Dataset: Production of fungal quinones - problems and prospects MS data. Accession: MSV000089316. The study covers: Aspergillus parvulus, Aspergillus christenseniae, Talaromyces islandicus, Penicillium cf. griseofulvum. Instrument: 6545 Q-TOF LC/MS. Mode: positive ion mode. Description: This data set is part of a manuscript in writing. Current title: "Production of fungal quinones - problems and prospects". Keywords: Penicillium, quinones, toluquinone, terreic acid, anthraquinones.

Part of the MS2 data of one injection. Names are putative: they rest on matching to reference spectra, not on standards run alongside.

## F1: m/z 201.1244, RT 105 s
201.1233|100 C9H17N2O3+ precursor
183.1122|21 C9H15N2O2+ (H2O lost)
183.0740|6
173.1283|70 C8H17N2O2+ (CO lost)
156.1007|17 C8H14NO2+ (CH3NO lost)
155.1173|14 C8H15N2O+ (CH2O2 lost)
155.0695|6 C8H11O3+ (CH6N2 lost)
155.0432|5
153.1015|17 C8H13N2O+ (CH4O2 lost)
137.1082|6
128.1062|37 C7H14NO+ (C2H3NO2 lost)
126.9826|9
114.0914|24 C6H12NO+ (C3H5NO2 lost)
112.0752|4 C6H10NO+ (C3H7NO2 lost)
99.0541|9 C4H7N2O+ (C5H10O2 lost)
87.0536|12
86.0965|81 C5H12N+ (C4H5NO3 lost)
60.0443|29 C2H6NO+ (C7H11NO2 lost)
Best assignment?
Ion C9H17N2O3+, likely [M+H]+ of C9H16N2O3; structure open. Likely class: Carboxylic acids and derivatives. Confidence 0.87.
Possible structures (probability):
CC(C)CC1N=C(O)C(CO)N=C1O as [M+H]+: 0.30
Cyclo-(Ile-Ser), CCC(C)C1NC(=O)C(CO)NC1=O as [M+H]+: 0.14
Serylleucine, CC(C)CC(NC(=O)C(N)CO)C(=O)O as [M+H-H2O]+: 0.05
not listed: 0.51

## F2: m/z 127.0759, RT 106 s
114.9663|4
109.0643|39 C7H9O+ (H2O lost)
109.0287|5
99.0429|6 C5H7O2+ (C2H4 lost)
98.9607|14
96.9603|14
91.0549|11 C7H7+ (2 H2O lost)
85.0643|17 C5H9O+ (C2H2O lost)
83.0488|10 C5H7O+ (C2H4O lost)
81.0698|100 C6H9+ (CH2O2 lost)
81.0335|8 C5H5O+ (C2H6O lost)
79.0538|13 C6H7+ (CH4O2 lost)
77.0363|6
67.0542|22 C5H7+ (C2H4O2 lost)
57.0328|7 C3H5O+ (C4H6O lost)
55.9338|6
43.0169|21 C2H3O+ (C5H8O lost)
42.0321|9
Identity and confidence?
Ion C7H11O2+, likely [M+H]+ of C7H10O2; structure open. Confidence 0.95.

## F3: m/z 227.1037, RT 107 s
209.0927|6 C10H13N2O3+ (H2O lost)
181.0964|4 C9H13N2O2+ (CH2O2 lost)
138.0269|14
137.0242|3
125.0703|3 C6H9N2O+ (C4H6O3 lost)
123.0439|3
116.9652|7
116.0698|49 C5H10NO2+ (C5H5NO2 lost)
86.0959|6
84.0439|100 C4H6NO+ (piece *C1CCC(=O)N1)
71.9592|3
70.0645|79 C4H8N+ pyrrolinium (proline/pyrrolidine immonium)
56.0497|2 C3H6N+ (C7H9NO4 lost)
Best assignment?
[M+H]+, C10H14N2O4, C(=O)(C1CCC(=O)N1)N1CCCC1C(=O)O, PyroGlu-Pro [level 2]. Belongs to Organic acids and derivatives > Carboxylic acids and derivatives.

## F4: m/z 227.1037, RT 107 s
198.0025|2
137.0226|5 C7H5O3+ (C3H10N2O lost)
116.0700|3
110.0302|8
84.0439|42 C4H6NO+ (C6H9NO3 lost)
82.0374|3
81.0327|5 C5H5O+ (C5H10N2O3 lost)
79.0507|5
77.0386|3
70.0645|100 C4H8N+ (C6H7NO4 lost)
56.0488|16 C3H6N+ (C7H9NO4 lost)
55.9813|3
55.0171|9 C3H3O+ (C7H12N2O3 lost)
53.0384|5 C4H5+ (C6H10N2O4 lost)
42.0094|2
41.0382|14 C3H5+ (C7H10N2O4 lost)
Best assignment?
Ion C10H15N2O4+, likely [M+H]+ of C10H14N2O4; structure open. Likely class: Carboxylic acids and derivatives. Confidence 0.91.
Possible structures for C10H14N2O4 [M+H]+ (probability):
Cyclo(Pro-Glu), O=C(O)CCC1NC(=O)C2CCCN2C1=O: 0.42
not listed: 0.58

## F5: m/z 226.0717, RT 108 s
146.0256|3
137.0234|64 C7H5O3+ (C3H7NO2 lost)
122.0576|4
120.9526|16
109.0277|91 C6H5O2+ (C4H7NO3 lost)
109.0057|14
107.0121|15
105.0708|7
81.0329|100 C5H5O+ (C5H7NO4 lost)
57.0327|11 C3H5O+ (C7H7NO4 lost)
55.0532|8 C4H7+ (C6H5NO5 lost)
55.0176|45 C3H3O+ (C7H9NO4 lost)
53.0384|54 C4H5+ (C6H7NO5 lost)
53.0193|9
What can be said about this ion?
The ion is C10H12NO5+. Confidence 0.99.

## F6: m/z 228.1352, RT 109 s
211.1076|100 C10H15N2O3+ (NH3 lost)
210.0955|2
169.0977|20 C8H13N2O2+ (C2H5NO lost)
141.1022|10 C7H13N2O+ (C3H5NO2 lost)
117.0734|3
113.0337|3
84.0433|2
70.0637|3
Best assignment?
Ion C10H18N3O3+, likely [M+H]+ of C10H17N3O3; structure open. Confidence 0.94.
Possible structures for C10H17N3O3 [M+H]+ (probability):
CC(C)CC1NC(=O)C(CC(N)=O)NC1=O: 0.11
Cordycedipeptide A, CCC(C)C1NC(=O)C(CC(N)=O)NC1=O: 0.08
not listed: 0.81

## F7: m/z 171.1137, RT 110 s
126.0894|11
125.0236|13
122.9680|6
115.0520|5
98.9367|4
98.0970|38 C6H12N+ (C2H3NO2 lost)
97.0280|5 C5H5O2+ (C3H10N2 lost)
88.9944|12
84.0787|18
83.0113|6 C4H3O2+ (C4H12N2 lost)
81.0708|6 C6H9+ (C2H6N2O2 lost)
72.0800|100 C4H10N+ (C4H5NO2 lost)
72.0434|6 C3H6NO+ (C5H9NO lost)
70.0636|6 C4H8N+ (C4H7NO2 lost)
69.0329|6 C4H5O+ (C4H10N2O lost)
55.0534|9 C4H7+ (C4H8N2O2 lost)
53.0384|10 C4H5+ (C4H10N2O2 lost)
44.0486|23 C2H6N+ (C6H9NO2 lost)
What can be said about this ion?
The ion is C8H15N2O2+. Confidence 1.00.

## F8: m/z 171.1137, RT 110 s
120.9526|42
113.0335|17 C4H5N2O2+ (C4H10 lost)
105.0972|6
104.9579|20
85.0413|8
84.0783|8
72.0794|10 C4H10N+ (C4H5NO2 lost)
57.0564|25
57.0431|16
56.9803|6
56.0501|27 C3H6N+ (C5H9NO2 lost)
55.0538|100 C4H7+ (C4H8N2O2 lost)
53.0385|26 C4H5+ (C4H10N2O2 lost)
44.0494|54 C2H6N+ (C6H9NO2 lost)
43.0399|28
43.0168|61 C2H3O+ (C6H12N2O lost)
42.0340|16 C2H4N+ (C6H11NO2 lost)
Annotation?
Ion C8H15N2O2+, likely [M+H]+ of C8H14N2O2; structure open. Confidence 0.97.
Possible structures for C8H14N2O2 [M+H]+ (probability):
2-methyl-5-propan-2-yl-2,5-dihydropyrazine-3,6-diol, CC1N=C(O)C(C(C)C)N=C1O: 0.15
3-methoxy-5-propan-2-yl-2,5-dihydro-1H-pyrazin-6-one, COC1=NC(C(C)C)C(=O)NC1: 0.14
3-methoxy-2-propan-2-yl-2,5-dihydro-1H-pyrazin-6-one, COC1=NCC(=O)NC1C(C)C: 0.09
not listed: 0.62

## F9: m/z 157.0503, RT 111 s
139.0380|18 C7H7O3+ (H2O lost)
111.0433|100 C6H7O2+ (CH2O2 lost)
83.0120|14 C4H3O2+ (C3H6O2 lost)
Which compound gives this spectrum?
Ion C7H9O4+, likely [M+H]+ of C7H8O4; structure open. Confidence 0.99.
Possible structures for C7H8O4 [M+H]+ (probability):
Deoxypatulinic acid, O=C(O)CC1=COCCC1=O: 0.24
4,7-dioxohept-5-enoic acid, O=CC=CC(=O)CCC(=O)O: 0.07
not listed: 0.69

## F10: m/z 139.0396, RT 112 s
111.0432|17 C6H7O2+ (CO lost)
83.0120|100 C4H3O2+ (C3H4O lost)
74.9985|3
56.9644|3
55.0533|3
55.0173|31 C3H3O+ (C4H4O2 lost)
What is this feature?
The ion is C7H7O3+. Confidence 0.99.

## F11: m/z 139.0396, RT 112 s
83.0118|18 C4H3O2+ (C3H4O lost)
57.0323|3
56.9639|11
55.0172|100 C3H3O+ (C4H4O2 lost)
54.0324|3
Identity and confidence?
The ion is C7H7O3+. Confidence 1.00.

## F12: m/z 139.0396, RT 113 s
111.0434|19 C6H7O2+ (CO lost)
83.0123|100 C4H3O2+ (C3H4O lost)
55.0535|2
55.0174|34 C3H3O+ (C4H4O2 lost)
Which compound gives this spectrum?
The ion is C7H7O3+. Confidence 0.99.

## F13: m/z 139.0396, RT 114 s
111.0433|25 C6H7O2+ (CO lost)
83.0124|100 C4H3O2+ (C3H4O lost)
56.9645|2
55.0536|2
55.0175|34 C3H3O+ (C4H4O2 lost)
Annotation?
The ion is C7H7O3+. Confidence 0.99.

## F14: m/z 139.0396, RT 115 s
83.0124|24 C4H3O2+ (C3H4O lost)
56.9644|7
55.0175|100 C3H3O+ (C4H4O2 lost)
53.0013|6 C3HO+ (C4H6O2 lost)
48.9917|2
41.0381|7 C3H5+ (C4H2O3 lost)
What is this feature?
The ion is C7H7O3+. Confidence 1.00.

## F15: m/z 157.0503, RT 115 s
139.0389|18 C7H7O3+ (H2O lost)
111.0438|100 C6H7O2+ (CH2O2 lost)
83.0123|13 C4H3O2+ (C3H6O2 lost)
What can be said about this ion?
Ion C7H9O4+, likely [M+H]+ of C7H8O4; structure open. Confidence 0.99.
Possible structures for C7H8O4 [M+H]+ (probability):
Deoxypatulinic acid, O=C(O)CC1=COCCC1=O: 0.24
4,7-dioxohept-5-enoic acid, O=CC=CC(=O)CCC(=O)O: 0.07
not listed: 0.69

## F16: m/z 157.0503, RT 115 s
111.0436|62 C6H7O2+ (CH2O2 lost)
83.0126|100 C4H3O2+ (C3H6O2 lost)
55.0174|12 C3H3O+ (C4H6O3 lost)
Annotation?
Ion C7H9O4+, likely [M+H]+ of C7H8O4; structure open. Confidence 0.96.
Possible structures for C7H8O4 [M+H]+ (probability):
Deoxypatulinic acid, O=C(O)CC1=COCCC1=O: 0.08
4,7-dioxohept-5-enoic acid, O=CC=CC(=O)CCC(=O)O: 0.05
not listed: 0.87

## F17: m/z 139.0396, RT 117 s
120.9528|5
83.0123|23 C4H3O2+ (C3H4O lost)
66.0454|11
60.9865|7
56.9640|25
55.0174|100 C3H3O+ (C4H4O2 lost)
53.0010|12 C3HO+ (C4H6O2 lost)
41.0384|6 C3H5+ (C4H2O3 lost)
What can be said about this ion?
The ion is C7H7O3+. Confidence 1.00.

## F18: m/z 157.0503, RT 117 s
139.0385|17 C7H7O3+ (H2O lost)
111.0436|100 C6H7O2+ (CH2O2 lost)
83.0122|14 C4H3O2+ (C3H6O2 lost)
Annotation?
Ion C7H9O4+, likely [M+H]+ of C7H8O4; structure open. Confidence 0.99.
Possible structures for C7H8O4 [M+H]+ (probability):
Deoxypatulinic acid, O=C(O)CC1=COCCC1=O: 0.24
4,7-dioxohept-5-enoic acid, O=CC=CC(=O)CCC(=O)O: 0.07
not listed: 0.69

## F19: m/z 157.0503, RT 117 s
111.0435|58 C6H7O2+ (CH2O2 lost)
83.0124|100 C4H3O2+ (C3H6O2 lost)
55.0175|13 C3H3O+ (C4H6O3 lost)
What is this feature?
Ion C7H9O4+, likely [M+H]+ of C7H8O4; structure open. Confidence 0.96.
Possible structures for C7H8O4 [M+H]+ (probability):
Deoxypatulinic acid, O=C(O)CC1=COCCC1=O: 0.08
4,7-dioxohept-5-enoic acid, O=CC=CC(=O)CCC(=O)O: 0.05
not listed: 0.87

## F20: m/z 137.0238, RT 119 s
81.0326|28 C5H5O+ (C2O2 lost)
65.0366|7
63.0230|51 C5H3+ (C2H2O3 lost)
62.0148|10
55.9337|5
55.0174|100 C3H3O+ (C4H2O2 lost)
53.0383|80 C4H5+ (C3O3 lost)
53.0017|16 C3HO+ (C4H4O2 lost)
What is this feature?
The ion is C7H5O3+. Confidence 1.00.
